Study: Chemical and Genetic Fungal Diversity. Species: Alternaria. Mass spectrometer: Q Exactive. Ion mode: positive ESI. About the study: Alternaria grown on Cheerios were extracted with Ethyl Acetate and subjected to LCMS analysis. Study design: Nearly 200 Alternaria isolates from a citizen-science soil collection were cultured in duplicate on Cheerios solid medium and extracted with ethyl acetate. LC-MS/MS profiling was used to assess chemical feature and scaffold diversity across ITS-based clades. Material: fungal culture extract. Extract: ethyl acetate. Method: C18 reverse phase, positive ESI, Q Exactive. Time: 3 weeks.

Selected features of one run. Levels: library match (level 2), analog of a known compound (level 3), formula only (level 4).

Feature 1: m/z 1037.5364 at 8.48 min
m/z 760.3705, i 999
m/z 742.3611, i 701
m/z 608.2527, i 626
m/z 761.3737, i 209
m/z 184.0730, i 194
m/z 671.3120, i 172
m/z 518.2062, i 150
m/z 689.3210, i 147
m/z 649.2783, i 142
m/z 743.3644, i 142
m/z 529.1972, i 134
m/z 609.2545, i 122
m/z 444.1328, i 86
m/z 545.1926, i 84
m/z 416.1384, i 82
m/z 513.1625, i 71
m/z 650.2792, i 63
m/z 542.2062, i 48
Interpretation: No annotation.

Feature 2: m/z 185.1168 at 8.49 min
m/z 121.1009, i 999
m/z 81.0697, i 981, label C6H9+
m/z 185.1168, i 829, label C10H17O3+ precursor
m/z 167.1062, i 659, label C10H15O2+ loss of H2O
m/z 123.1165, i 316, label C9H15+ loss of CH2O3
m/z 67.0542, i 269, label C5H7+
m/z 149.0957, i 231, label C10H13O+ loss of 2 H2O
m/z 93.0697, i 207, label C7H9+ loss of C3H8O3
m/z 125.0594, i 148, label C7H9O2+ loss of C3H8O
m/z 79.0541, i 132, label C6H7+
m/z 139.1114, i 85, label C9H15O+ loss of CH2O2
m/z 122.1042, i 71
m/z 95.0853, i 70, label C7H11+ loss of C3H6O3
m/z 131.0852, i 55, label C10H11+ loss of 3 H2O
m/z 142.0578, i 52
m/z 139.0751, i 50, label C8H11O2+ loss of C2H6O
m/z 168.1097, i 49
m/z 111.0438, i 42, label C6H7O2+ loss of C4H10O
Interpretation: Composition C10H17O3+; not identified further. Confidence 1.00.

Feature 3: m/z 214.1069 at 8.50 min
m/z 172.0964, i 999, label C8H14NO3+ loss of C2H2O
m/z 214.1069, i 847, label C10H16NO4+ precursor
m/z 95.0853, i 114, label C7H11+
m/z 57.0700, i 111, label C4H9+
m/z 196.0961, i 77, label C10H14NO3+ loss of H2O
m/z 85.0646, i 77, label C5H9O+
m/z 86.0962, i 68, label C5H12N+
m/z 81.0697, i 64, label C6H9+
m/z 161.1321, i 55
m/z 140.0339, i 52, label C6H6NO3+ loss of C4H10O
m/z 155.0699, i 51, label C8H11O3+ loss of C2H5NO
m/z 69.0698, i 39
m/z 173.1001, i 37
m/z 97.0646, i 34
m/z 179.1423, i 31
m/z 154.0858, i 31
m/z 83.0853, i 30
m/z 109.1010, i 29
Interpretation: Composition C10H16NO4+; not identified further. Confidence 1.00.

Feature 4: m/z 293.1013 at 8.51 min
m/z 257.0802, i 999, label C15H13O4+ loss of 2 H2O
m/z 275.0908, i 347, label C15H15O5+ loss of H2O
m/z 229.0853, i 242, label C14H13O3+ loss of CH2O2 + H2O
m/z 140.0339, i 185
m/z 154.0495, i 126
m/z 258.0836, i 76
m/z 201.0904, i 74, label C13H13O2+ loss of C2H4O4
m/z 239.0694, i 66, label C15H11O3+ loss of 3 H2O
m/z 213.0903, i 52, label C14H13O2+ loss of CH4O4
m/z 293.1028, i 50, label C15H17O6+ precursor
m/z 276.1584, i 49
m/z 231.1008, i 48, label C14H15O3+ loss of CH2O3
m/z 182.0809, i 44
m/z 168.0651, i 43
m/z 95.0852, i 37
m/z 69.0699, i 36
m/z 208.0961, i 35
m/z 275.2004, i 33
Interpretation: [M+H]+ of C15H16O6. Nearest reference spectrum Altenuene, COc1cc(O)c2c(c1)C1=CC(O)C(O)CC1(C)OC2=O; the fit is partial, so an isomer is as likely.

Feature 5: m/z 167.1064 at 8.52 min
m/z 167.1062, i 999, label C10H15O2+ precursor
m/z 121.1009, i 943
m/z 125.0594, i 872, label C7H9O2+ loss of C3H6
m/z 79.0541, i 650, label C6H7+ loss of C4H8O2
m/z 93.0697, i 430, label C7H9+ loss of C3H6O2
m/z 149.0958, i 322, label C10H13O+ loss of H2O
m/z 111.0438, i 292, label C6H7O2+ loss of C4H8
m/z 81.0697, i 288, label C6H9+ loss of C4H6O2
m/z 97.0646, i 282, label C6H9O+ loss of C4H6O
m/z 123.0801, i 184, label C8H11O+ loss of C2H4O
m/z 127.0387, i 145
m/z 67.0542, i 135, label C5H7+
m/z 107.0853, i 130, label C8H11+ loss of C2H4O2
m/z 131.0853, i 87, label C10H11+ loss of 2 H2O
m/z 95.0854, i 86, label C7H11+ loss of C3H4O2
m/z 107.0489, i 70, label C7H7O+ loss of C3H8O
m/z 122.1043, i 67
m/z 109.0282, i 63, label C6H5O2+ loss of C4H10
Interpretation: Composition C10H15O2+; not identified further. Confidence 1.00.

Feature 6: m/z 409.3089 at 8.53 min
m/z 69.0698, i 999, label C5H9+
m/z 125.1322, i 305, label C9H17+
m/z 83.0853, i 303, label C6H11+
m/z 409.3090, i 201, label C28H41O2+ precursor
m/z 57.0701, i 175, label C4H9+
m/z 267.1737, i 102, label C19H23O+
m/z 171.1164, i 65, label C13H15+
m/z 183.1164, i 63, label C14H15+
m/z 265.1582, i 60, label C19H21O+
m/z 249.1632, i 58, label C19H21+
m/z 155.0851, i 50, label C12H11+
m/z 109.1009, i 50, label C8H13+
m/z 81.0697, i 48, label C6H9+
m/z 391.2984, i 40
m/z 95.0853, i 36
m/z 55.0544, i 34
m/z 67.0542, i 34
m/z 213.1268, i 33
Interpretation: Composition C28H41O2+; not identified further. Confidence 0.97.
Structure candidates for C28H40O2 [M+H]+, most likely first: Tricholimbrin C, Cc1c2c(cc3c1CCC1(C)C3C(=O)CC1C(C)C=CC(C)C(C)C)CCC(O)C2, p=0.08; Citreoanthrasteroide A, Cc1c2c(cc3c1C(=O)CC1(C)C3CCC1C(C)C=CC(C)C(C)C)CCC(O)C2, p=0.03; not listed, p=0.89

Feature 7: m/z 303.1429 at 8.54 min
m/z 113.0594, i 999, label C6H9O2+
m/z 127.0387, i 765, label C6H7O3+
m/z 99.0802, i 682, label C6H11O+
m/z 71.0854, i 579, label C5H11+
m/z 81.0334, i 349, label C5H5O+
m/z 109.0282, i 246, label C6H5O2+
m/z 103.0388, i 190, label C4H7O3+
m/z 169.0491, i 188, label C8H9O4+
m/z 97.0282, i 87, label C5H5O2+
m/z 69.0334, i 81, label C4H5O+
m/z 187.0598, i 79, label C8H11O5+
m/z 258.1483, i 72
m/z 85.0282, i 71, label C4H5O2+
m/z 243.1215, i 64, label C12H19O5+ loss of C2H4O2
m/z 99.0439, i 55, label C5H7O2+
m/z 261.0753, i 55
m/z 285.1319, i 48, label C14H21O6+ loss of H2O
m/z 98.0234, i 40
Interpretation: Composition C14H23O7+; not identified further. Confidence 0.99.

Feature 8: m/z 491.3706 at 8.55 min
m/z 127.1115, i 999, label C8H15O+
m/z 125.0959, i 777, label C8H13O+
m/z 109.1010, i 550, label C8H13+
m/z 135.1166, i 359, label C10H15+
m/z 455.3513, i 335, label C30H47O3+ loss of 2 H2O
m/z 181.1219, i 315, label C11H17O2+
m/z 71.0490, i 298, label C4H7O+
m/z 155.1063, i 297, label C9H15O2+
m/z 107.0853, i 284, label C8H11+
m/z 165.1270, i 260, label C11H17O+
m/z 121.1010, i 251
m/z 159.1165, i 233, label C12H15+
m/z 95.0854, i 226, label C7H11+
m/z 81.0697, i 214, label C6H9+
m/z 147.1165, i 213, label C11H15+
m/z 183.1375, i 194, label C11H19O2+
m/z 161.1321, i 189, label C12H17+
m/z 93.0697, i 189, label C7H9+
Interpretation: Composition C30H51O5+; not identified further. Likely class: Prenol lipids. Confidence 1.00.

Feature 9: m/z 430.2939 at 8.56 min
m/z 214.1068, i 999, label C10H16NO4+
m/z 412.2833, i 850, label C26H38NO3+ loss of H2O
m/z 170.1171, i 301, label C9H16NO2+ (*c1c(O)c(C(C)CC)n(C)c1O)
m/z 182.1171, i 261, label C10H16NO2+
m/z 394.2729, i 172, label C26H36NO2+ loss of 2 H2O
m/z 413.2866, i 139
m/z 358.2365, i 129, label C22H32NO3+ (*C1C=CC2CC(C)CC(C)C2C1C(=O)c1c(O)c(C(C)CC)n(C)c1O)
m/z 430.2937, i 124, label C26H40NO4+ precursor
m/z 340.2260, i 112, label C22H30NO2+ loss of C4H10O2
m/z 161.1321, i 95, label C12H17+
m/z 196.0962, i 82, label C10H14NO3+ (*C(=O)c1c(O)c(C(C)CC)n(C)c1O)
m/z 163.1478, i 67, label C12H19+
m/z 215.1102, i 66
m/z 316.2259, i 65, label C20H30NO2+
m/z 196.1328, i 63, label C11H18NO2+
m/z 388.2835, i 59, label C24H38NO3+ loss of C2H2O
m/z 225.1632, i 57, label C17H21+
m/z 384.2890, i 55, label C25H38NO2+ loss of CH2O2
Interpretation: Level 2: C26H39NO4 | [M+H]+ | CCC(C)c1c(O)c(C(=O)C2C3C(C)CC(C)CC3C=CC2C2(C)OC2C)c(O)n1C

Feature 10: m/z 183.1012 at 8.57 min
m/z 141.0543, i 999, label C7H9O3+ loss of C3H6
m/z 183.1012, i 781, label C10H15O3+ precursor
m/z 123.0437, i 169, label C7H7O2+ loss of C3H8O
m/z 165.0906, i 166, label C10H13O2+ loss of H2O
m/z 139.0751, i 62, label C8H11O2+ loss of C2H4O
m/z 125.0594, i 52, label C7H9O2+ loss of C3H6O
m/z 142.0576, i 51
m/z 111.0438, i 42, label C6H7O2+ loss of C4H8O
m/z 167.0698, i 40
m/z 118.9671, i 25
m/z 141.9830, i 23
m/z 137.0959, i 22
m/z 123.0800, i 20
Interpretation: Composition C10H15O3+; not identified further. Confidence 1.00.

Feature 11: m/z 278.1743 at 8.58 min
m/z 278.1743, i 999, label C16H24NO3+ precursor
m/z 140.0338, i 136, label C6H6NO3+
m/z 154.0495, i 52, label C7H8NO3+
m/z 208.0962, i 36, label C11H14NO3+ loss of C5H10
m/z 182.0807, i 27, label C9H12NO3+ loss of C7H12
m/z 97.1010, i 24
m/z 168.0650, i 15, label C8H10NO3+
m/z 194.0810, i 7, label C10H12NO3+ loss of C6H12
m/z 69.0697, i 7
m/z 180.0647, i 6, label C9H10NO3+ loss of C7H14
m/z 55.0545, i 6
Interpretation: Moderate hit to 2-hydroxy-6,6a,8,10-tetramethyl-6,7,8,9,10,10a-hexahydroisochromeno[4,3-c]pyridin-1-one, CC1CC(C)CC2(C)C(C)Oc3ccn(O)c(=O)c3C12; C16H23NO3 as [M+H]+. The formula is firmer than the structure.

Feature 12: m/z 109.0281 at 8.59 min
m/z 81.0333, i 999, label C5H5O+ loss of CO
m/z 53.0388, i 378, label C4H5+ loss of C2O2
m/z 109.0282, i 350, label C6H5O2+ precursor
m/z 82.0367, i 37
Interpretation: Composition C6H5O2+; not identified further. Possibly formed in the source. Confidence 1.00.

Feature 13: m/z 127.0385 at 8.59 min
m/z 97.0282, i 999, label C5H5O2+ loss of CH2O
m/z 109.0282, i 962, label C6H5O2+ loss of H2O
m/z 127.0387, i 772, label C6H7O3+ precursor
m/z 81.0334, i 440, label C5H5O+ loss of CH2O2
m/z 71.0491, i 105, label C4H7O+ loss of C2O2
m/z 53.0388, i 103, label C4H5+ loss of C2H2O3
m/z 99.0439, i 98, label C5H7O2+ loss of CO
m/z 83.0126, i 57, label C4H3O2+ loss of C2H4O
m/z 110.0314, i 46
m/z 98.0314, i 40
m/z 57.0336, i 33
m/z 67.0178, i 27
m/z 69.0334, i 25
m/z 85.0282, i 22
Interpretation: Composition C6H7O3+; not identified further. Confidence 1.00.

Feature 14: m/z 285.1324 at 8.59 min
m/z 99.0802, i 999, label C6H11O+
m/z 71.0854, i 839, label C5H11+
m/z 285.1326, i 191, label C14H21O6+ precursor
m/z 81.0333, i 133, label C5H5O+
m/z 109.0282, i 126, label C6H5O2+
m/z 127.0387, i 119, label C6H7O3+
m/z 100.0835, i 33
m/z 72.0887, i 25
m/z 97.0283, i 22
Interpretation: Best ion formula, uncertain: C14H21O6+. Confidence 0.82.

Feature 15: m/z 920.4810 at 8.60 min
m/z 109.0282, i 999, label C6H5O2+
m/z 99.0802, i 867, label C6H11O+
m/z 71.0854, i 373, label C5H11+
m/z 169.0491, i 294, label C8H9O4+
m/z 127.0386, i 283, label C6H7O3+
m/z 285.1326, i 169, label C14H21O6+
m/z 139.0386, i 64, label C7H7O3+
m/z 81.0333, i 61, label C5H5O+
m/z 97.0282, i 45, label C5H5O2+
m/z 225.1116, i 32
m/z 85.0282, i 31
m/z 110.0315, i 21
m/z 211.0595, i 20
Interpretation: Ion C44H74NO19+, likely [M+NH4]+ of C44H70O19; structure open. Confidence 0.92.

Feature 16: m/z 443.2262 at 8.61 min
m/z 109.0282, i 999, label C6H5O2+
m/z 127.0387, i 632, label C6H7O3+
m/z 99.0803, i 329, label C6H11O+
m/z 71.0855, i 287, label C5H11+
m/z 169.0492, i 283, label C8H9O4+
m/z 81.0334, i 78, label C5H5O+
m/z 97.0283, i 53, label C5H5O2+
m/z 139.0387, i 51, label C7H7O3+
m/z 110.0316, i 34
m/z 128.0421, i 25
Interpretation: Composition C22H35O9+; not identified further. Confidence 0.97.

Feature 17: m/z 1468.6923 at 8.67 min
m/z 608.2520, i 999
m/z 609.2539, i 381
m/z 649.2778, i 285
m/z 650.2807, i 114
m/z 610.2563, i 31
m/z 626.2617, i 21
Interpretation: Unassigned.

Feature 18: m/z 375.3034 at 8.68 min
m/z 375.3036, i 999, label C28H39+ precursor
m/z 69.0698, i 356, label C5H9+
m/z 249.1632, i 263, label C19H21+
m/z 250.1703, i 160, label C19H22+•
m/z 251.1786, i 154, label C19H23+
m/z 157.1009, i 98, label C12H13+
m/z 83.0853, i 97, label C6H11+
m/z 209.1321, i 73, label C16H17+
m/z 223.1476, i 72, label C17H19+
m/z 235.1474, i 72, label C18H19+
m/z 57.0701, i 49, label C4H9+
m/z 195.1165, i 41, label C15H15+
m/z 197.1322, i 33, label C15H17+
m/z 211.1475, i 33, label C16H19+
m/z 95.0854, i 31, label C7H11+
m/z 81.0698, i 30, label C6H9+
m/z 221.1319, i 29, label C17H17+
m/z 102.0911, i 27
Interpretation: Composition C28H39+; not identified further. Confidence 1.00.

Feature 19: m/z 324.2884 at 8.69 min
m/z 62.0601, i 999, label C2H8NO+
m/z 284.2941, i 982
m/z 324.2888, i 198, label C20H38NO2+ precursor
m/z 81.0697, i 97, label C6H9+
m/z 95.0853, i 88, label C7H11+
m/z 67.0542, i 68, label C5H7+
m/z 69.0698, i 55, label C5H9+
m/z 109.1009, i 55, label C8H13+
m/z 83.0853, i 42, label C6H11+
m/z 306.2781, i 42, label C20H36NO+ loss of H2O
m/z 57.0701, i 41, label C4H9+
m/z 307.2610, i 40
m/z 121.1010, i 36
m/z 97.1009, i 33
m/z 88.0755, i 32
m/z 123.1164, i 27
m/z 93.0697, i 26
m/z 135.1167, i 24
Interpretation: Level 3: NAE 18:2 | C20H37NO2 | [M+H]+. The chain is known only by its carbons and double bonds.

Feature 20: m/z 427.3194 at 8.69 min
m/z 69.0698, i 999, label C5H9+
m/z 81.0697, i 352, label C6H9+
m/z 267.1737, i 335, label C19H23O+
m/z 83.0853, i 303, label C6H11+
m/z 427.3196, i 301, label C28H43O3+ precursor
m/z 409.3092, i 235, label C28H41O2+ loss of H2O
m/z 57.0701, i 191, label C4H9+
m/z 285.1844, i 152, label C19H25O2+
m/z 109.1010, i 123, label C8H13+
m/z 173.0956, i 120, label C12H13O+
m/z 95.0853, i 111, label C7H11+
m/z 125.1322, i 107, label C9H17+
m/z 191.1063, i 107, label C12H15O2+
m/z 161.1321, i 88, label C12H17+
m/z 107.0853, i 82, label C8H11+
m/z 189.0907, i 79, label C12H13O2+
m/z 161.0956, i 77, label C11H13O+
m/z 123.1166, i 66, label C9H15+
Interpretation: Ion C28H43O3+, likely [M+H]+ of C28H42O3; structure open. Confidence 0.81.
Structure candidates for C28H42O3 [M+H]+, most likely first: 5,8-Epidioxyergosta-6,9(11),22-trien-3-ol, CC(C)C(C)C=CC(C)C1CCC2C34C=CC5(CC(O)CCC5(C)C3=CCC12C)OO4, p=0.07; CC(C)C(C)C=CC(C)C1CCC2C3C(=O)C4OC45CC(O)CCC5(C)C3=CCC12C, p=0.06; not listed, p=0.87
